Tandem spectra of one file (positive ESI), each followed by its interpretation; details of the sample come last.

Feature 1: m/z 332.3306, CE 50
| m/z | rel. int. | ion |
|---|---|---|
| 58.0650 | 401 | C3H8N+ |
| 91.0541 | 999 | C7H7+ |
| 240.2685 | 263 | C16H34N+ (C7H8 lost) |
| 332.3308 | 617 | C23H42N+ precursor |
ID: Benzyl-dimethyl-tetradecylammonium, CCCCCCCCCCCCCC[N+](C)(C)Cc1ccccc1 or a close isomer (C23H42N, [M]+). Retention 5.6 min.
Ranked candidates for C23H42N [M]+: Benzyl-dimethyl-tetradecylammonium, CCCCCCCCCCCCCC[N+](C)(C)Cc1ccccc1 (0.97); not listed (0.03)

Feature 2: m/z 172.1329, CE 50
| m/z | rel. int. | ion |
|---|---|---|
| 58.0652 | 172 | C3H8N+ |
| 67.0541 | 138 | C5H7+ |
| 109.1012 | 97 | C8H13+ (CH5NO2 lost) |
| 126.1009 | 160 |  |
| 165.9263 | 39 |  |
| 172.1331 | 999 | C9H18NO2+ precursor |
ID: Composition C9H18NO2+; not identified further. Retention 5.6 min.

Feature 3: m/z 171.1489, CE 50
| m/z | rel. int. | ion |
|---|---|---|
| 46.0651 | 872 | C2H8N+ |
| 55.0543 | 385 | C4H7+ |
| 72.0445 | 999 | C3H6NO+ (C6H13N lost) |
| 89.0708 | 541 | C3H9N2O+ (C6H10 lost) |
| 171.1497 | 488 | C9H19N2O+ precursor |
ID: C9H19N2O+; most likely C9H18N2O as [M+H]+. No structure assigned. Class: Organic carbonic acids and derivatives. Retention 5.6 min.
Ranked candidates for C9H18N2O [M+H]+: 3-Cyclohexyl-1,1-dimethylurea, CN(C)C(=O)NC1CCCCC1 (0.31); not listed (0.69)

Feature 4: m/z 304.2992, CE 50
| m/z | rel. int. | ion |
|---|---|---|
| 58.0650 | 370 | C3H8N+ |
| 91.0541 | 999 | C7H7+ |
| 212.2375 | 235 | C14H30N+ (C7H8 lost) |
| 304.2999 | 548 | C21H38N+ precursor |
ID: Composition C21H38N+; not identified further. Class: Benzene and substituted derivatives. Retention 5.6 min.

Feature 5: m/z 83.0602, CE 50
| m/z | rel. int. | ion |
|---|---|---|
| 42.0337 | 999 | C2H4N+ (C2H3N lost) |
| 83.0603 | 233 | C4H7N2+ precursor |
ID: Composition C4H7N2+; not identified further. Retention 5.6 min.

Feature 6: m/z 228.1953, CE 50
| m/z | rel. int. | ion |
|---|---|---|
| 67.0545 | 786 | C5H7+ |
| 67.0593 | 359 |  |
| 95.0856 | 999 | C7H11+ |
| 148.1520 | 327 |  |
| 172.2237 | 348 |  |
ID: Composition C13H26NO2+; not identified further. Retention 5.6 min.

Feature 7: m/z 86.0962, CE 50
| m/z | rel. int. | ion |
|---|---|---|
| 41.0385 | 95 | C3H5+ (C2H7N lost) |
| 44.0494 | 478 | C2H6N+ (C3H6 lost) |
| 57.0572 | 74 |  |
| 58.0651 | 33 | C3H8N+ (C2H4 lost) |
| 69.0698 | 511 | C5H9+ (NH3 lost) |
| 86.0963 | 999 | C5H12N+ precursor |
ID: Composition C5H12N+; not identified further. May be an in-source fragment. Retention 5.6 min.

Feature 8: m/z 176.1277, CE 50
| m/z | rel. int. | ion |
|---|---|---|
| 43.0179 | 98 | C2H3O+ |
| 57.0335 | 132 | C3H5O+ |
| 60.0807 | 640 | C3H10N+ |
| 71.0491 | 191 | C4H7O+ |
| 75.0441 | 104 | C3H7O2+ |
| 85.0283 | 959 | C4H5O2+ (C4H13NO lost) |
| 117.0546 | 365 | C5H9O3+ (C3H9N lost) |
| 176.1282 | 999 | C8H18NO3+ precursor |
ID: Composition C8H18NO3+; not identified further. Retention 5.6 min.

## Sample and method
Organism or sample type: Homo sapiens (uninfected)
Acquired on: Thermo Orbitrap Exploris 240
Time: 12 h
Material: red blood cells
Dose: 41 µM
Health: uninfected
Sample: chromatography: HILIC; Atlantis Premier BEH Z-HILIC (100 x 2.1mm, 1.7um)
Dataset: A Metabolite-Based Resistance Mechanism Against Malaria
